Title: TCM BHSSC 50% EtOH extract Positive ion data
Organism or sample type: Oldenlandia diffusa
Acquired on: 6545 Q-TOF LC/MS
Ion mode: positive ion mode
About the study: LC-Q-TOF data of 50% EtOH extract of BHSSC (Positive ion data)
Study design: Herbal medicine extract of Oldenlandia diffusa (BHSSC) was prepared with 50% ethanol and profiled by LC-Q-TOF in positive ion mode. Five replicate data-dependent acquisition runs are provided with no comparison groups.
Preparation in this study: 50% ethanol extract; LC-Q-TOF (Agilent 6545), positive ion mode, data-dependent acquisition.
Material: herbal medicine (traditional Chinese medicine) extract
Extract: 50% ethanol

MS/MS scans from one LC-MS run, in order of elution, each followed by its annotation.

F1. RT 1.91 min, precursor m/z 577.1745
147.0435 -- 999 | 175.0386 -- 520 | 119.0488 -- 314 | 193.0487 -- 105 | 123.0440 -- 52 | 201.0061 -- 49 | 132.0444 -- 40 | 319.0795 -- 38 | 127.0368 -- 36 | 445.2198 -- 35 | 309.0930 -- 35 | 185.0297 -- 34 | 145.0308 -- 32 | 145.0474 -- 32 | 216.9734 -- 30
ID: The ion is C24H33O16+. Estimated probability 0.96.
Assigned peaks: 193.0487 C10H9O4+; 175.0386 C10H7O3+; 147.0435 C9H7O2+; 123.0440 C7H7O2+; 119.0488 C8H7O+

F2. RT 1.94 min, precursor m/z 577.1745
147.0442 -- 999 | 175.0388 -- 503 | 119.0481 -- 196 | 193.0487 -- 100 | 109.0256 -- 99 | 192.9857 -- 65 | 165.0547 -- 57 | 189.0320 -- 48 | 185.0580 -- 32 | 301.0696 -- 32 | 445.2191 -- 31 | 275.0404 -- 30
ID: The ion is C24H33O16+. Estimated probability 0.96.
Assigned peaks: 193.0487 C10H9O4+; 175.0388 C10H7O3+; 165.0547 C9H9O3+; 147.0442 C9H7O2+; 119.0481 C8H7O+

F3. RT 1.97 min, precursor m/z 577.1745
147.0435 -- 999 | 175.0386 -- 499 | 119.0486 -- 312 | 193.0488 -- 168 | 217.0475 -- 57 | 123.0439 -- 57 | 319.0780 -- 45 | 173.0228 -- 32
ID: The ion is C24H33O16+. Estimated probability 0.96.
Assigned peaks: 319.0780 C16H15O7+; 217.0475 C12H9O4+; 193.0488 C10H9O4+; 175.0386 C10H7O3+; 147.0435 C9H7O2+; 123.0439 C7H7O2+; 119.0486 C8H7O+

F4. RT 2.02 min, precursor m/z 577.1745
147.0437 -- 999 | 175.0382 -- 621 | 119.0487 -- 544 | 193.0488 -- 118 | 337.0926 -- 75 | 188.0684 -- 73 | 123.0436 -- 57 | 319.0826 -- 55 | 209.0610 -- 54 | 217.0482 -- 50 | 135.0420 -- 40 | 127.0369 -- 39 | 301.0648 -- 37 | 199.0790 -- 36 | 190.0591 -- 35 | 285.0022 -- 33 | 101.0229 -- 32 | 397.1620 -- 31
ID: The ion is C24H33O16+. Estimated probability 0.96.
Assigned peaks: 337.0926 C16H17O8+; 319.0826 C16H15O7+; 217.0482 C12H9O4+; 193.0488 C10H9O4+; 175.0382 C10H7O3+; 147.0437 C9H7O2+; 123.0436 C7H7O2+; 119.0487 C8H7O+

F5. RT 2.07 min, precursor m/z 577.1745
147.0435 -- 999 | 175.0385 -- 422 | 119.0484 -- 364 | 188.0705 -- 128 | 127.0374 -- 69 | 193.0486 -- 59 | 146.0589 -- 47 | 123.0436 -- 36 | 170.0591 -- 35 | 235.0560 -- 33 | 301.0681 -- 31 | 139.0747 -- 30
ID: The ion is C24H33O16+. Estimated probability 0.96.
Assigned peaks: 193.0486 C10H9O4+; 175.0385 C10H7O3+; 147.0435 C9H7O2+; 127.0374 C6H7O3+; 119.0484 C8H7O+

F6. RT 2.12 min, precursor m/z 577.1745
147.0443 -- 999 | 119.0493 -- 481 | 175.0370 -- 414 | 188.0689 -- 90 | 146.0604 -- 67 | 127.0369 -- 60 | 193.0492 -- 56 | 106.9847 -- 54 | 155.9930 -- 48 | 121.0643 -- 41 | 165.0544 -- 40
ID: The ion is C24H33O16+. Estimated probability 0.96.
Assigned peaks: 193.0492 C10H9O4+; 175.0370 C10H7O3+; 147.0443 C9H7O2+; 121.0643 C8H9O+; 119.0493 C8H7O+

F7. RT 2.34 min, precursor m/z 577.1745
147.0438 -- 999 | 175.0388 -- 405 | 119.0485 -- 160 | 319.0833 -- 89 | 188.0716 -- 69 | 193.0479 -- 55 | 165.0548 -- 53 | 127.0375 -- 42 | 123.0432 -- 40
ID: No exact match. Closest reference: asperuloside, CC(=O)OCC1=CC2OC(=O)C3=COC(OC4OC(CO)C(O)C(O)C4O)C1C32 ([M+H]+ 415.1235), shifted by +162.0528 (+C6H10O5). That gives C24H32O16 ([M+H]+). The link is tentative.
Assigned peaks: 193.0479 C10H9O4+; 175.0388 C10H7O3+; 165.0548 C9H9O3+; 147.0438 C9H7O2+; 127.0375 C6H7O3+; 123.0432 C7H7O2+; 119.0485 C8H7O+

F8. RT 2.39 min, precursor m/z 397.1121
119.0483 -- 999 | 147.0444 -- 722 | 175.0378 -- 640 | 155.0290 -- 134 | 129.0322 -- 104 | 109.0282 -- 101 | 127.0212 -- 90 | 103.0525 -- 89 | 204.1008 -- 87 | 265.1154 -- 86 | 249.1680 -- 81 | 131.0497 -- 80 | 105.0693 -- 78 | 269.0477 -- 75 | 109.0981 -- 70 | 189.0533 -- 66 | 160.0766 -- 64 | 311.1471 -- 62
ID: The ion is C18H21O10+. Estimated probability 0.97.
Assigned peaks: 269.0477 C8H13O10+; 189.0533 C11H9O3+; 175.0378 C10H7O3+; 147.0444 C9H7O2+; 131.0497 C9H7O+; 129.0322 C9H5O+; 119.0483 C8H7O+; 109.0282 C6H5O2+; 105.0693 C8H9+; 103.0525 C8H7+

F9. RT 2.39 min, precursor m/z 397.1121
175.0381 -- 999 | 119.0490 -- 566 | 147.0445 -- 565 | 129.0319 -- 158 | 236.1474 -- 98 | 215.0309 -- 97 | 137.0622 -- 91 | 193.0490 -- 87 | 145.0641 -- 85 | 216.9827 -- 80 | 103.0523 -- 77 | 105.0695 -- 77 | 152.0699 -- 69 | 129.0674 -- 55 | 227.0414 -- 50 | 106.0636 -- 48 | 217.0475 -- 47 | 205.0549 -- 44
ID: The ion is C18H21O10+. Estimated probability 0.97.
Assigned peaks: 217.0475 C12H9O4+; 193.0490 C10H9O4+; 175.0381 C10H7O3+; 147.0445 C9H7O2+; 145.0641 C10H9O+; 129.0319 C9H5O+; 119.0490 C8H7O+; 105.0695 C8H9+

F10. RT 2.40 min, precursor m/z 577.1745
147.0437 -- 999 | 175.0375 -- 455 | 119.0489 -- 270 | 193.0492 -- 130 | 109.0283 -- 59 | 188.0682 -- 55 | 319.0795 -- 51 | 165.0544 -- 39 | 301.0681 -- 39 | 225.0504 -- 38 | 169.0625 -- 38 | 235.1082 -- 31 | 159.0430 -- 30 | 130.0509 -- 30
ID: The ion is C24H33O16+. Estimated probability 0.96.
Assigned peaks: 319.0795 C16H15O7+; 193.0492 C10H9O4+; 175.0375 C10H7O3+; 147.0437 C9H7O2+; 119.0489 C8H7O+; 109.0283 C6H5O2+

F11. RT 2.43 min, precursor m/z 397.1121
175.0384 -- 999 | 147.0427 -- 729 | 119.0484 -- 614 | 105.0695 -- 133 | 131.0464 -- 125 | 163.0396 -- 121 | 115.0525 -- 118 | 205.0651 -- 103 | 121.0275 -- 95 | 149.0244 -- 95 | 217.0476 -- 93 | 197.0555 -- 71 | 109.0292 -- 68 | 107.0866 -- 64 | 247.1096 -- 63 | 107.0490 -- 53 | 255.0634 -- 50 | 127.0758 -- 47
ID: The ion is C18H21O10+. Estimated probability 0.97.
Assigned peaks: 255.0634 C15H11O4+; 217.0476 C12H9O4+; 205.0651 C15H9O+; 175.0384 C10H7O3+; 163.0396 C9H7O3+; 147.0427 C9H7O2+; 127.0758 C7H11O2+; 121.0275 C7H5O2+; 119.0484 C8H7O+; 115.0525 C9H7+; 109.0292 C6H5O2+; 107.0866 C8H11+; 107.0490 C7H7O+; 105.0695 C8H9+

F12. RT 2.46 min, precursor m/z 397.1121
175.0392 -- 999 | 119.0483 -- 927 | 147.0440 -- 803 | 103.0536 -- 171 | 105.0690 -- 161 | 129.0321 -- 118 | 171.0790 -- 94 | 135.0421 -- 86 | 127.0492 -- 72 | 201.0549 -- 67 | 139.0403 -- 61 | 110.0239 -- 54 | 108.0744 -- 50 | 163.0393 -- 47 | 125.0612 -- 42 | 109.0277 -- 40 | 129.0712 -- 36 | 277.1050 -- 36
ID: The ion is C18H21O10+. Estimated probability 0.97.
Assigned peaks: 201.0549 C12H9O3+; 175.0392 C10H7O3+; 171.0790 C12H11O+; 163.0393 C9H7O3+; 147.0440 C9H7O2+; 129.0321 C9H5O+; 119.0483 C8H7O+; 109.0277 C6H5O2+; 105.0690 C8H9+; 103.0536 C8H7+

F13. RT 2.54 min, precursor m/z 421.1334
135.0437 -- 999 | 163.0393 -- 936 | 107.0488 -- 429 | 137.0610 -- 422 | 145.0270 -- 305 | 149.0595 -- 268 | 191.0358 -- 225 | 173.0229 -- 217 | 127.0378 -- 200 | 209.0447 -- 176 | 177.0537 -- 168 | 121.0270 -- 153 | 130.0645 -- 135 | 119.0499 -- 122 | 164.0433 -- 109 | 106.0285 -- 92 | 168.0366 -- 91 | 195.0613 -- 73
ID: Ion C17H25O12+, likely [M+H]+ of C17H24O12; structure open. Estimated probability 0.93.
Chance of each structure for C17H24O12 [M+H]+: Sesamoside, COC(=O)C1=COC(OC2OC(CO)C(O)C(O)C2O)C2C3(C)OC3C(O)C12O 0.30; 10-Carboxyloganin, COC(=O)C1=COC(OC2OC(CO)C(O)C(O)C2O)C2C1CC(O)C2C(=O)O 0.04; something else 0.66
Assigned peaks: 209.0447 C10H9O5+; 177.0537 C10H9O3+; 163.0393 C9H7O3+; 149.0595 C9H9O2+; 145.0270 C9H5O2+; 135.0437 C8H7O2+; 127.0378 C6H7O3+; 121.0270 C7H5O2+; 119.0499 C8H7O+; 107.0488 C7H7O+

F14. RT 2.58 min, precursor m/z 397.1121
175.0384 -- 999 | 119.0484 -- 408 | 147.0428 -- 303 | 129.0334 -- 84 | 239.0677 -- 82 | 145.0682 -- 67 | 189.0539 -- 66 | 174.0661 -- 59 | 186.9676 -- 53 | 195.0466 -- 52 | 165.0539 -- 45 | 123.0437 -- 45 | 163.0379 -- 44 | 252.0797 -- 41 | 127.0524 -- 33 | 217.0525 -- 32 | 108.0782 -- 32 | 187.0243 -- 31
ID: The ion is C18H21O10+. Estimated probability 0.97.
Assigned peaks: 239.0677 C15H11O3+; 189.0539 C11H9O3+; 175.0384 C10H7O3+; 165.0539 C9H9O3+; 163.0379 C9H7O3+; 147.0428 C9H7O2+; 129.0334 C9H5O+; 123.0437 C7H7O2+; 119.0484 C8H7O+

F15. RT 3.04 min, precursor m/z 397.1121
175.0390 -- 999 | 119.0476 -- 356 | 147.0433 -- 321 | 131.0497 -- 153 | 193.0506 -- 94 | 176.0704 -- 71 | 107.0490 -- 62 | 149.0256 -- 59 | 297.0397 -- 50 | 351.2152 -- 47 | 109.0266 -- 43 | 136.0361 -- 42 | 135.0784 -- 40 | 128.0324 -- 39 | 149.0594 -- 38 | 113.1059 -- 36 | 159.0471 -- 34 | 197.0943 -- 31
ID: The ion is C18H21O10+. Estimated probability 0.97.
Assigned peaks: 297.0397 C16H9O6+; 175.0390 C10H7O3+; 147.0433 C9H7O2+; 131.0497 C9H7O+; 119.0476 C8H7O+; 109.0266 C6H5O2+; 107.0490 C7H7O+

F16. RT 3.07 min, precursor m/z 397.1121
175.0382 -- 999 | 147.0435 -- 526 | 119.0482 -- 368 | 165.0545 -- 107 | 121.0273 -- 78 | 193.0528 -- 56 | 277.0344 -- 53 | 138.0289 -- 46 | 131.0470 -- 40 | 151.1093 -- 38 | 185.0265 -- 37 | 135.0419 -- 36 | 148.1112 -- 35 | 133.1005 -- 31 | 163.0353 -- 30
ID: The ion is C18H21O10+. Estimated probability 0.97.
Assigned peaks: 277.0344 C13H9O7+; 175.0382 C10H7O3+; 165.0545 C9H9O3+; 147.0435 C9H7O2+; 121.0273 C7H5O2+; 119.0482 C8H7O+

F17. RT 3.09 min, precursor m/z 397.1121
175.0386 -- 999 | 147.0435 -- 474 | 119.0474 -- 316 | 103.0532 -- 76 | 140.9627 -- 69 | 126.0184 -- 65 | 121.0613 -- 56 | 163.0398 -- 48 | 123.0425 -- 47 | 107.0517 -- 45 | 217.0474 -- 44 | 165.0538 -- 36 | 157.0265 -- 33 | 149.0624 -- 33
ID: The ion is C18H21O10+. Estimated probability 0.97.
Assigned peaks: 217.0474 C12H9O4+; 175.0386 C10H7O3+; 163.0398 C9H7O3+; 147.0435 C9H7O2+; 123.0425 C7H7O2+; 119.0474 C8H7O+; 103.0532 C8H7+

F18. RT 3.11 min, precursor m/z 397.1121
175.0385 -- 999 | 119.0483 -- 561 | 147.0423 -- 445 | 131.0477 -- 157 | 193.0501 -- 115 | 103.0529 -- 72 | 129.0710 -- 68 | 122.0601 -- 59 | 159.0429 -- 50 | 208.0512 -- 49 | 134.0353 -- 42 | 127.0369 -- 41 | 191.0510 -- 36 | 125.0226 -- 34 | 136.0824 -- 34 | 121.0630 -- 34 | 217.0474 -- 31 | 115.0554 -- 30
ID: The ion is C18H21O10+. Estimated probability 0.97.
Assigned peaks: 193.0501 C10H9O4+; 175.0385 C10H7O3+; 159.0429 C10H7O2+; 147.0423 C9H7O2+; 131.0477 C9H7O+; 119.0483 C8H7O+; 103.0529 C8H7+

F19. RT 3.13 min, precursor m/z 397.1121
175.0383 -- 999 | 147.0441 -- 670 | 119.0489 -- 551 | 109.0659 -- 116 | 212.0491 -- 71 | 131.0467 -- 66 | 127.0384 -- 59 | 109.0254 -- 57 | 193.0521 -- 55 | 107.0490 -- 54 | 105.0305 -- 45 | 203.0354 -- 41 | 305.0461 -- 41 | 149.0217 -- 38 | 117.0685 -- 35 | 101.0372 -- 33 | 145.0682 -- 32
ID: The ion is C18H21O10+. Estimated probability 0.97.
Assigned peaks: 175.0383 C10H7O3+; 147.0441 C9H7O2+; 127.0384 C6H7O3+; 119.0489 C8H7O+; 107.0490 C7H7O+

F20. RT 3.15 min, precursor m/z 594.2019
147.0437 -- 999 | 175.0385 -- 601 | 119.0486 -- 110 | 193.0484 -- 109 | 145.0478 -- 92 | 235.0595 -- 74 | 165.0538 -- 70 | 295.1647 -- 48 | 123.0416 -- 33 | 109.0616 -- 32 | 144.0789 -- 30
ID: Ion C24H36NO16+, likely [M+NH4]+ of C24H32O16; structure open. Estimated probability 0.92.
Assigned peaks: 235.0595 C12H11O5+; 193.0484 C10H9O4+; 175.0385 C10H7O3+; 165.0538 C9H9O3+; 147.0437 C9H7O2+; 145.0478 C6H9O4+; 119.0486 C8H7O+

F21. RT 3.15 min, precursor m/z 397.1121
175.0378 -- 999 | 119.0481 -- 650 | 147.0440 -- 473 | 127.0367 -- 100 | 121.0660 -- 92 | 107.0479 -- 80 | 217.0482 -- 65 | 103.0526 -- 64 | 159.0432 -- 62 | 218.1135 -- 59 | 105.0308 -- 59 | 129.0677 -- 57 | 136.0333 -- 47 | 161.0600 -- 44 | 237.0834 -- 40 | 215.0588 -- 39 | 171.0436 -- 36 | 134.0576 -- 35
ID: The ion is C18H21O10+. Estimated probability 0.97.
Assigned peaks: 217.0482 C12H9O4+; 175.0378 C10H7O3+; 161.0600 C10H9O2+; 159.0432 C10H7O2+; 147.0440 C9H7O2+; 119.0481 C8H7O+; 107.0479 C7H7O+; 103.0526 C8H7+

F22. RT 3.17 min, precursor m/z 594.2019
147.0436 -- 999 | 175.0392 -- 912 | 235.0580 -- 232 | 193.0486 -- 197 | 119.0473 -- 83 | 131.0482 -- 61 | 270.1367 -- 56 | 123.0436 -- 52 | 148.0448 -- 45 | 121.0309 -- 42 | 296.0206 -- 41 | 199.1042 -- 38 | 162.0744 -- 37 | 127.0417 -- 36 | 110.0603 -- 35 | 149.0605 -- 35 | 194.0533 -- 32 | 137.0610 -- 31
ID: Ion C24H36NO16+, likely [M+NH4]+ of C24H32O16; structure open. Estimated probability 0.91.
Assigned peaks: 235.0580 C12H11O5+; 193.0486 C10H9O4+; 175.0392 C10H7O3+; 147.0436 C9H7O2+; 131.0482 C9H7O+; 123.0436 C7H7O2+; 119.0473 C8H7O+

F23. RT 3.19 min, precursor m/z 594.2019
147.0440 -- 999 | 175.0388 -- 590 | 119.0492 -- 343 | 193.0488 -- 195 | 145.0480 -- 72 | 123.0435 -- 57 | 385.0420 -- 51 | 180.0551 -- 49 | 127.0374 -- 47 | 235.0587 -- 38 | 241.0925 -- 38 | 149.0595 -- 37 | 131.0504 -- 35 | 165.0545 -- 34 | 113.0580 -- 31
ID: Ion C24H36NO16+, likely [M+NH4]+ of C24H32O16; structure open. Estimated probability 0.91.
Assigned peaks: 193.0488 C10H9O4+; 175.0388 C10H7O3+; 147.0440 C9H7O2+; 145.0480 C6H9O4+; 127.0374 C6H7O3+; 123.0435 C7H7O2+; 119.0492 C8H7O+

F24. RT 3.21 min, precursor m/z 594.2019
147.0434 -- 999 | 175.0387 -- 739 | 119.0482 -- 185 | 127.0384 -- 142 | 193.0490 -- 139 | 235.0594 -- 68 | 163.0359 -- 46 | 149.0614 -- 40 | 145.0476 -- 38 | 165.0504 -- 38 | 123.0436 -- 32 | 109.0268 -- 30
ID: Ion C24H36NO16+, likely [M+NH4]+ of C24H32O16; structure open. Estimated probability 0.92.
Assigned peaks: 235.0594 C12H11O5+; 193.0490 C10H9O4+; 175.0387 C10H7O3+; 147.0434 C9H7O2+; 127.0384 C6H7O3+; 119.0482 C8H7O+

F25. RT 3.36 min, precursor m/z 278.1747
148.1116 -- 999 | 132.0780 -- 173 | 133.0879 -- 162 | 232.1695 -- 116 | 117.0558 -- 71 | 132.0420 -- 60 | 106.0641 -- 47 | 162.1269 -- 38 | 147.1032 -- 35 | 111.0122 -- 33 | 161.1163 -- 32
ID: Ion C16H24NO3+, likely [M+H]+ of C16H23NO3; structure open. Estimated probability 0.82.
Assigned peaks: 232.1695 C15H22NO+ (loss of CH2O2); 148.1116 C10H14N+; 106.0641 C7H8N+

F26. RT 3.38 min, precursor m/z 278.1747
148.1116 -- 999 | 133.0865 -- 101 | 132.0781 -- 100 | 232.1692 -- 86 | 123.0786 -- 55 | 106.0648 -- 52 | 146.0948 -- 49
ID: Ion C16H24NO3+, likely [M+H]+ of C16H23NO3; structure open. Estimated probability 0.84.
Assigned peaks: 232.1692 C15H22NO+ (loss of CH2O2); 148.1116 C10H14N+; 146.0948 C10H12N+; 123.0786 C8H11O+; 106.0648 C7H8N+

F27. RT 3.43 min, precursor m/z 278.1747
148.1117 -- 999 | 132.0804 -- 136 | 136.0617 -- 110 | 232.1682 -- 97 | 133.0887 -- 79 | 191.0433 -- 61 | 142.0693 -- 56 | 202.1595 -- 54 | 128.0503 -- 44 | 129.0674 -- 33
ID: Ion C16H24NO3+, likely [M+H]+ of C16H23NO3; structure open. Estimated probability 0.82.
Assigned peaks: 232.1682 C15H22NO+ (loss of CH2O2); 202.1595 C14H20N+ (loss of C2H4O3); 148.1117 C10H14N+; 132.0804 C9H10N+; 128.0503 C9H6N+

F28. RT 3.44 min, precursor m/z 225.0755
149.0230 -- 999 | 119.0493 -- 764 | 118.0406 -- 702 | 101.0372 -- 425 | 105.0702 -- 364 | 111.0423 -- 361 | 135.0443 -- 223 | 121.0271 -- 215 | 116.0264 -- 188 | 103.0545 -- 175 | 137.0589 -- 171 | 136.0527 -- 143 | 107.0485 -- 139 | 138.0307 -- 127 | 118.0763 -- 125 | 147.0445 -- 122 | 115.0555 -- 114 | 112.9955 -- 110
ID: Ion C11H13O5+, likely [M+H]+ of C11H12O5; structure open. Estimated probability 1.00.
Chance of each structure for C11H12O5 [M+H]+: Sinapic acid, COc1cc(C=CC(=O)O)cc(OC)c1O 0.45; Reticulone, COc1c(O)c(O)cc(CC(C)=O)c1C=O 0.04; something else 0.51
Assigned peaks: 149.0230 C8H5O3+ (loss of C3H8O2); 147.0445 C9H7O2+ (loss of C2H6O3); 137.0589 C8H9O2+ (loss of C3H4O3); 135.0443 C8H7O2+ (loss of C3H6O3); 121.0271 C7H5O2+; 119.0493 C8H7O+; 111.0423 C6H7O2+; 107.0485 C7H7O+; 105.0702 C8H9+; 103.0545 C8H7+; 101.0372 C8H5+

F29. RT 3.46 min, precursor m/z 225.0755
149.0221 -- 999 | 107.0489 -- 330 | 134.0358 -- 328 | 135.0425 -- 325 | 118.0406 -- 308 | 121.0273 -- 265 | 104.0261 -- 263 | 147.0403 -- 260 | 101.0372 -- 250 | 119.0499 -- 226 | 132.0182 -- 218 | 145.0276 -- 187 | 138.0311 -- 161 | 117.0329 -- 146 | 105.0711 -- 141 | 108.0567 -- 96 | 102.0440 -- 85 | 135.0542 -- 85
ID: Ion C11H13O5+, likely [M+H]+ of C11H12O5; structure open. Estimated probability 1.00.
Chance of each structure for C11H12O5 [M+H]+: Sinapic acid, COc1cc(C=CC(=O)O)cc(OC)c1O 0.30; 3-(3-hydroxy-4,5-dimethoxyphenyl)prop-2-enoic acid, COc1cc(C=CC(=O)O)cc(O)c1OC 0.08; 2-acetyl-3,5-dimethoxybenzoic acid, COc1cc(OC)c(C(C)=O)c(C(=O)O)c1 0.04; something else 0.58
Assigned peaks: 149.0221 C8H5O3+ (loss of C3H8O2); 145.0276 C9H5O2+ (loss of C2H8O3); 135.0425 C8H7O2+ (loss of C3H6O3); 121.0273 C7H5O2+; 119.0499 C8H7O+; 117.0329 C8H5O+; 107.0489 C7H7O+; 101.0372 C8H5+
